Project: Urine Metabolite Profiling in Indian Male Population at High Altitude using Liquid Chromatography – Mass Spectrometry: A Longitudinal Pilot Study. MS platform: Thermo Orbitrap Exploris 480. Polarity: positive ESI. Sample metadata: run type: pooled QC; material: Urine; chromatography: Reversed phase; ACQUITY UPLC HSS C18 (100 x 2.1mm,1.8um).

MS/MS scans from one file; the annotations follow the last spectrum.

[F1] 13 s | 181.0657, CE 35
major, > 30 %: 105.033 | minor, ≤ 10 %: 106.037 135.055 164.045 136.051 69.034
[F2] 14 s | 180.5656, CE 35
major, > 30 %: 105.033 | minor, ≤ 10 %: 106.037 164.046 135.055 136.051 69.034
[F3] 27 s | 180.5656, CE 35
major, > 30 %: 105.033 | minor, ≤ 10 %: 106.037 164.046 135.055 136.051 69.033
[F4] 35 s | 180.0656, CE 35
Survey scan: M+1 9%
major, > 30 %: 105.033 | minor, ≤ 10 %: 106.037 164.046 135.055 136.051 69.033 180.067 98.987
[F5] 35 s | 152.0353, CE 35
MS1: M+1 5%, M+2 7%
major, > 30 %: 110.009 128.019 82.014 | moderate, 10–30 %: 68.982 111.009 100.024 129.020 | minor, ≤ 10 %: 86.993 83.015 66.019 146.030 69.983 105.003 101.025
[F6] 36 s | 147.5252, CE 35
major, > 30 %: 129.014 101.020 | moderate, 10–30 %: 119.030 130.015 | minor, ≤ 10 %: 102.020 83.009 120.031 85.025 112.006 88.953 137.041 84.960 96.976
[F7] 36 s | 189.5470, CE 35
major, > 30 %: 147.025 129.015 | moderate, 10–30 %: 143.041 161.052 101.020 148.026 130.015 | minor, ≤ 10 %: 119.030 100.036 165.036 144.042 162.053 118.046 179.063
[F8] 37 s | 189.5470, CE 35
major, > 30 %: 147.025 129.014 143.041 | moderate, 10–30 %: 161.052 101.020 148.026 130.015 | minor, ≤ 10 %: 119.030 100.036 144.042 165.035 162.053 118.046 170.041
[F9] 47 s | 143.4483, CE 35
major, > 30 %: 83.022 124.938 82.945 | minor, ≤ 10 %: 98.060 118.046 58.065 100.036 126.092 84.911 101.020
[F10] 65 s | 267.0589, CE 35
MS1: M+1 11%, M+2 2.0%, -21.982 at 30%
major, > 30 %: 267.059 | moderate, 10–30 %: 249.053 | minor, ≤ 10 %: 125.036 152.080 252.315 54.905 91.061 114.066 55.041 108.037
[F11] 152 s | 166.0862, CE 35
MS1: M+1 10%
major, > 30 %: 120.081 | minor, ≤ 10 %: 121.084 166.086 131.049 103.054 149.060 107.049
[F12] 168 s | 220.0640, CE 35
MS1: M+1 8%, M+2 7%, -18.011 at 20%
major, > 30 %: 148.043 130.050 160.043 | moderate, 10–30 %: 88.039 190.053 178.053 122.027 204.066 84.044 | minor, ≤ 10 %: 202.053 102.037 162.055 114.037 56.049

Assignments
F1 (181.0657): Not annotated.
F2 (180.5656): Unassigned.
F3 (180.5656): Not annotated.
F4 (180.0656): The ion is C9H10NO3+.
Peak formulas, by exact mass: 180.067 C9H10NO3+ (precursor); 105.033 C7H5O+ loss of C2H5NO2
F5 (152.0353): Unassigned.
F6 (147.5252): Not annotated.
F7 (189.5470): Unassigned.
F8 (189.5470): Not annotated.
F9 (143.4483): Not annotated.
F10 (267.0589): Unknown.
F11 (166.0862): Neutral formula C9H11NO2 ([M+H]+); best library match Phenylalanine, SMILES NC(Cc1ccccc1)C(=O)O.
Peak formulas, by exact mass: 166.086 C9H12NO2+ (precursor); 149.060 C9H9O2+ loss of NH3; 131.049 C9H7O+ loss of H2O + NH3; 120.081 C8H10N+ loss of CH2O2; 107.049 C7H7O+ loss of C2H5NO; 103.054 C8H7+ loss of CH5NO2
F12 (220.0640): Ion C8H14NO4S+, likely [M+H]+ of C8H13NO4S; structure open. Likely class: Carboxylic acids and derivatives.
Peak formulas, by exact mass: 202.053 C8H12NO3S+ loss of H2O; 190.053 C7H12NO3S+ loss of CH2O; 178.053 C6H12NO3S+ loss of C2H2O; 160.043 C6H10NO2S+ loss of C2H4O2; 148.043 C5H10NO2S+ loss of C3H4O2; 130.050 C5H8NO3+ loss of C3H6OS; 122.027 C3H8NO2S+ loss of C5H6O2; 114.037 C5H8NS+; 102.037 C4H8NS+; 88.039 C3H6NO2+; 84.044 C4H6NO+; 56.049 C3H6N+
